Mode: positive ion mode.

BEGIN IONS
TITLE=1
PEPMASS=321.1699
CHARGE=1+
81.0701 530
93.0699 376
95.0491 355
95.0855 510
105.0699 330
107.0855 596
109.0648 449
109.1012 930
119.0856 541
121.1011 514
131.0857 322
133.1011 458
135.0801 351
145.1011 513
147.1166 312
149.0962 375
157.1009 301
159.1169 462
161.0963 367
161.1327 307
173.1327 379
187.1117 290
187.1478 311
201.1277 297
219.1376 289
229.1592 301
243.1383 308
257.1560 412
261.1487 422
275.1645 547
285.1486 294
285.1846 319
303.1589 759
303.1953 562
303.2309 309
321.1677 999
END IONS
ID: Unknown. tR 481 s.

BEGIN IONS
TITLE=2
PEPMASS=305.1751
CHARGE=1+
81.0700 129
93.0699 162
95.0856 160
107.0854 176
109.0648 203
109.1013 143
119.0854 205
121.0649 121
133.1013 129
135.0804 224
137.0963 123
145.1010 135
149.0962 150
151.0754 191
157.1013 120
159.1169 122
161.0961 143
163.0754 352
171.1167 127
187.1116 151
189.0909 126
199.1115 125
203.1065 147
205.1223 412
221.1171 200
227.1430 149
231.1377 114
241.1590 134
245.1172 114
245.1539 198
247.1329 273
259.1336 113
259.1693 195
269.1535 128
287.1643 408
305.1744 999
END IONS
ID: Composition C18H25O4+; not identified further. Estimated probability 1.00. tR 479 s.

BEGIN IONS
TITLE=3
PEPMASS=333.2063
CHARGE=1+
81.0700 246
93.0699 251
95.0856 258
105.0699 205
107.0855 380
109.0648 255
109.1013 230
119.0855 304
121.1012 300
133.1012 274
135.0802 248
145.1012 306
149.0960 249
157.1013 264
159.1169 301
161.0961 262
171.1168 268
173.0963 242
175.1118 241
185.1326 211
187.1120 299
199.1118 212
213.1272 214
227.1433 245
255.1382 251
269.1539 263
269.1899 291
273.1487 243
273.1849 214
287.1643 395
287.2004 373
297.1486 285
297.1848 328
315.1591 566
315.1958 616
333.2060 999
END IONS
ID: Composition C20H29O4+; not identified further. Estimated probability 1.00. tR 481 s.

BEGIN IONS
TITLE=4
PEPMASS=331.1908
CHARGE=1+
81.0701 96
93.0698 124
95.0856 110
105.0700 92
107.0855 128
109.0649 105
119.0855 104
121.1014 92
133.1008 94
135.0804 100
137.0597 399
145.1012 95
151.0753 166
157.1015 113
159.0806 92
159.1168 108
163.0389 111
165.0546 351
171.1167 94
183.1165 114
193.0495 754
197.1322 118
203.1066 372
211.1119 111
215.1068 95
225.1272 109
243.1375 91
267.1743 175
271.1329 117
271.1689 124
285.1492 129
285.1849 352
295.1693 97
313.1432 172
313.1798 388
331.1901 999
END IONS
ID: Composition C20H27O4+; not identified further. Estimated probability 0.99. tR 484 s.

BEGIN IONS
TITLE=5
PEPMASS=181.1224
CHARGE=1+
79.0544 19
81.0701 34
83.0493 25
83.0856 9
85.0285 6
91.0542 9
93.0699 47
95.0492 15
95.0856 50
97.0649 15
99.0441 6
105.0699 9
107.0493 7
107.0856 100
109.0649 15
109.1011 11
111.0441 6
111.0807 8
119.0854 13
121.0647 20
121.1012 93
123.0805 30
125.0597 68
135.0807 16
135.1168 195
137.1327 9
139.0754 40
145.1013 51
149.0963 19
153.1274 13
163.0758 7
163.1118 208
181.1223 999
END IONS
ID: [M+H]+, C11H16O2, C1=C2C(C)(C)CCCC2(C)OC1=O, Dihydroactinidiolide [level 2]. Class: Organoheterocyclic compounds > Benzofurans. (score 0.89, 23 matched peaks). tR 477 s.

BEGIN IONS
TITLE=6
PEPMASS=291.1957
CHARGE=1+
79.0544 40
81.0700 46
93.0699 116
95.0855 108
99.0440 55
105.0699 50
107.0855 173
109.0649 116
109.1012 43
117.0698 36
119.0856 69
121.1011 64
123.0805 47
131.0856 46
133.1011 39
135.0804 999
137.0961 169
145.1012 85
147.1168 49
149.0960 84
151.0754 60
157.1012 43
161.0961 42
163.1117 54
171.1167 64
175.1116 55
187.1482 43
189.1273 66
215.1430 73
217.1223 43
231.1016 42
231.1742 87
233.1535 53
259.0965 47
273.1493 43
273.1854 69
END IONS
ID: Ion C18H27O3+, likely [M+H]+ of C18H26O3; structure open. Estimated probability 0.75. tR 473 s.
Possible structures for C18H26O3 [M+H]+ (probability): 15,16-bisnor-13-oxo-8(17),11Elabdadien-19-oic acid, C=C1CCC2C(C)(C(=O)O)CCCC2(C)C1C=CC(C)=O: 0.09; CC(=O)C=CC=C(C)C=CC12OC1(C)CC(O)CC2(C)C (in silico): 0.04; something else: 0.87

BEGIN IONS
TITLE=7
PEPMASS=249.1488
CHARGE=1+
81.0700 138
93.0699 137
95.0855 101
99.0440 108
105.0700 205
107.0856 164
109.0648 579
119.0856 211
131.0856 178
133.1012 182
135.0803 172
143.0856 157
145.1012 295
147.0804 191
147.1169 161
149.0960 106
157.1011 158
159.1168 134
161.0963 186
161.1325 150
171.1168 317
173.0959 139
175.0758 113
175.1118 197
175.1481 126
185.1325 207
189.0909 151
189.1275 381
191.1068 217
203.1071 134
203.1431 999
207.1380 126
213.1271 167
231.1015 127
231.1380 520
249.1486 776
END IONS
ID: Ion C15H21O3+, likely [M+H]+ of C15H20O3; structure open. Class: Prenol lipids. Estimated probability 0.82. tR 479 s.

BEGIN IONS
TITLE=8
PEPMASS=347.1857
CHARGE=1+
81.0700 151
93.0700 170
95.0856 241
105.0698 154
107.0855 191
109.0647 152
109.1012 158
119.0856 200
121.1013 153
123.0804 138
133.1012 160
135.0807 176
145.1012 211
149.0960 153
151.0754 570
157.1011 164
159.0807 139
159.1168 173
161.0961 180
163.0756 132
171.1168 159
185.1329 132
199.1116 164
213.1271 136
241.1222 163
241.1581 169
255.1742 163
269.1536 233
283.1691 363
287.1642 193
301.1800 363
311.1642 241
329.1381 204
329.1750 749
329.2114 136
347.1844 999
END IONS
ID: Composition C20H27O5+; not identified further. Estimated probability 1.00. tR 477 s.

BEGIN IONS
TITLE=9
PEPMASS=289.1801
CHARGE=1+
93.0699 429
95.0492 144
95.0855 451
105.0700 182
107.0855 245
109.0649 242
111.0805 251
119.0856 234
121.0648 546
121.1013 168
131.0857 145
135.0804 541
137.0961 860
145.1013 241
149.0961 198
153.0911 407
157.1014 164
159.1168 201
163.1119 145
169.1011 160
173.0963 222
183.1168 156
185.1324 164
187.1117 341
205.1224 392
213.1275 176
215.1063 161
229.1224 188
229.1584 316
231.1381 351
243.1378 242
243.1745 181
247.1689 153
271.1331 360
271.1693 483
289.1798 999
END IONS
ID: Composition C18H25O3+; not identified further. Estimated probability 1.00. tR 480 s.

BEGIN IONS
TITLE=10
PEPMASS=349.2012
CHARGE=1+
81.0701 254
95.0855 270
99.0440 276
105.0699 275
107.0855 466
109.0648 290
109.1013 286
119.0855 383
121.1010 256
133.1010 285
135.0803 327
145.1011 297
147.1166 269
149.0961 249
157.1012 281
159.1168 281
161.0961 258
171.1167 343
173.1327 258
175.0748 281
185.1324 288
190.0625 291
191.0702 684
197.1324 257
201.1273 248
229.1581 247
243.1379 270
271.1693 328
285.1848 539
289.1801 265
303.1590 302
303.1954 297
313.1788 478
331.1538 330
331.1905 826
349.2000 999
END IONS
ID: Composition C20H29O5+; not identified further. Estimated probability 0.99. tR 471 s.

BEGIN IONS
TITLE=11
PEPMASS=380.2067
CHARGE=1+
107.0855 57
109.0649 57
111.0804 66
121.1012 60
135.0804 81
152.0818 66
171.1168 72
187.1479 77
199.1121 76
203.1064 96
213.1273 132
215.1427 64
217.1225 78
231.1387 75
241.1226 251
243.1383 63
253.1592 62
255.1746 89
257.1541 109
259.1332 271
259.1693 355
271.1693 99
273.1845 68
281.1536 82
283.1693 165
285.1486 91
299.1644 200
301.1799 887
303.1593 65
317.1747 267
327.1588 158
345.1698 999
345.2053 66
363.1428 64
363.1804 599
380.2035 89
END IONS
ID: Ion C20H30NO6+, likely [M+NH4]+ of C20H26O6; structure open. Estimated probability 0.99. tR 472 s.

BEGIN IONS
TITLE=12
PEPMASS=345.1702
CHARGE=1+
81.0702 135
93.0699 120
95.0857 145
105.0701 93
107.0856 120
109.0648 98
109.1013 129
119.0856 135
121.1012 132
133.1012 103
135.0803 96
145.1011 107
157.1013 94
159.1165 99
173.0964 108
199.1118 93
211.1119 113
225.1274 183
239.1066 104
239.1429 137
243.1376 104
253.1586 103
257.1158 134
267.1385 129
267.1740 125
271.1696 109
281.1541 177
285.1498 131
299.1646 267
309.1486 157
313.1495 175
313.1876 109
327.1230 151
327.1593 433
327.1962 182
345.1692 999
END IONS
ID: Composition C20H25O5+; not identified further. Estimated probability 0.99. tR 484 s.

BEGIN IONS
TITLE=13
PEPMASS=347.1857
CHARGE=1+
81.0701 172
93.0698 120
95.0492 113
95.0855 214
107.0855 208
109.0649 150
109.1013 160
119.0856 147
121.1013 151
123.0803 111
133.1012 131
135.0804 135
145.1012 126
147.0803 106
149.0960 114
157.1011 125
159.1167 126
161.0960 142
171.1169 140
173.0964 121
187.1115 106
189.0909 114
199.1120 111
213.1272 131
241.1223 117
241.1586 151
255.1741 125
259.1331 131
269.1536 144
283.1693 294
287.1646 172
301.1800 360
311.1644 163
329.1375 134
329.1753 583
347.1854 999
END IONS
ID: Composition C20H27O5+; not identified further. Estimated probability 1.00. tR 483 s.

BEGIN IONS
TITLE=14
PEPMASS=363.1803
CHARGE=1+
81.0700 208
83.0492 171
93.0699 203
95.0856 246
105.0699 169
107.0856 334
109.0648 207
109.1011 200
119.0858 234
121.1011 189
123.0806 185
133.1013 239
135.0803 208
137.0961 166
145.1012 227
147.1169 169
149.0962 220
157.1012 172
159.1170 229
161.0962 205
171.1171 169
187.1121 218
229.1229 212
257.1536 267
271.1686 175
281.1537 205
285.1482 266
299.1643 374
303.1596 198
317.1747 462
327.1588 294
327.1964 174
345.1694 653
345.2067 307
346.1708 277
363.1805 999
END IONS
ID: Ion C20H27O6+, likely [M+H]+ of C20H26O6; structure open. Estimated probability 0.93. tR 482 s.

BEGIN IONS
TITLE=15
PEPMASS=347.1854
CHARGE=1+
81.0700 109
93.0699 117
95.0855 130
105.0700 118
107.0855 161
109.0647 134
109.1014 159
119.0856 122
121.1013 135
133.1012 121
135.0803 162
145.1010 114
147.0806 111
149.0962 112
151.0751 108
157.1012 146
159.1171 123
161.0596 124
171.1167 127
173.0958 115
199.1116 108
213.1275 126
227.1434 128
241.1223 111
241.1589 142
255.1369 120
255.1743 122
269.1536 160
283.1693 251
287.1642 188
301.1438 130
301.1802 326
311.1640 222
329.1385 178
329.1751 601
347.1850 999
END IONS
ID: Composition C20H27O5+; not identified further. Estimated probability 1.00. tR 471 s.

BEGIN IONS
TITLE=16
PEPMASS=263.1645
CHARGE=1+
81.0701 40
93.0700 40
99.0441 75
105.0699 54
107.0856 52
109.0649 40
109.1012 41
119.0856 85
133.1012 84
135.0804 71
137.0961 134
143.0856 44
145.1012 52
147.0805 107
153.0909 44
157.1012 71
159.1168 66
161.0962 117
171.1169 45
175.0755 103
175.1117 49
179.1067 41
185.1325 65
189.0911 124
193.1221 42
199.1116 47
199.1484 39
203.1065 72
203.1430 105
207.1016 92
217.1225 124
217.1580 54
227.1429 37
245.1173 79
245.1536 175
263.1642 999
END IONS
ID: Composition C16H23O3+; not identified further. Estimated probability 1.00. tR 479 s.

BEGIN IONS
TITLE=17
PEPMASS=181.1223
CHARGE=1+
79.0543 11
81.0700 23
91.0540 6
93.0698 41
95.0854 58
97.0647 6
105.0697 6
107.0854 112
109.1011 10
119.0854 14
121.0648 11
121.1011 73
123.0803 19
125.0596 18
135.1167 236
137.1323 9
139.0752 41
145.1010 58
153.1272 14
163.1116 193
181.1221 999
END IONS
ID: [M+H]+ of Dihydroactinidiolide (C11H16O2); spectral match. CC1(C)CCCC2(C)OC(=O)C=C12. Belongs to Benzofurans. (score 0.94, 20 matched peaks). tR 471 s.

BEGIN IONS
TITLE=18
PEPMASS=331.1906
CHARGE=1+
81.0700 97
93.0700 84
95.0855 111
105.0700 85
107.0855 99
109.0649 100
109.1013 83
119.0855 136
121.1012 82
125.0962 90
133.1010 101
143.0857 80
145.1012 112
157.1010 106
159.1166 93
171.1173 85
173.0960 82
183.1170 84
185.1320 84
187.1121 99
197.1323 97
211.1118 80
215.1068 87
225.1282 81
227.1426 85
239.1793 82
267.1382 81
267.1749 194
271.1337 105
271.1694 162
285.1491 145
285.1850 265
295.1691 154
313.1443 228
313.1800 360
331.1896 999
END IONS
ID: Composition C20H27O4+; not identified further. Estimated probability 1.00. tR 475 s.

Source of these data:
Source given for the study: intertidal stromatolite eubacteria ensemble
Instrument: Q Exactive
Study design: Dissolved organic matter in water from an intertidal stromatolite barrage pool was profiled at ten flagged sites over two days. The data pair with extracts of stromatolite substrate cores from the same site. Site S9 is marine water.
Material: pool water (dissolved organic matter)
Extract: methanol (100%)
Setting: stromatolite barrage pool
Site: S4
Method: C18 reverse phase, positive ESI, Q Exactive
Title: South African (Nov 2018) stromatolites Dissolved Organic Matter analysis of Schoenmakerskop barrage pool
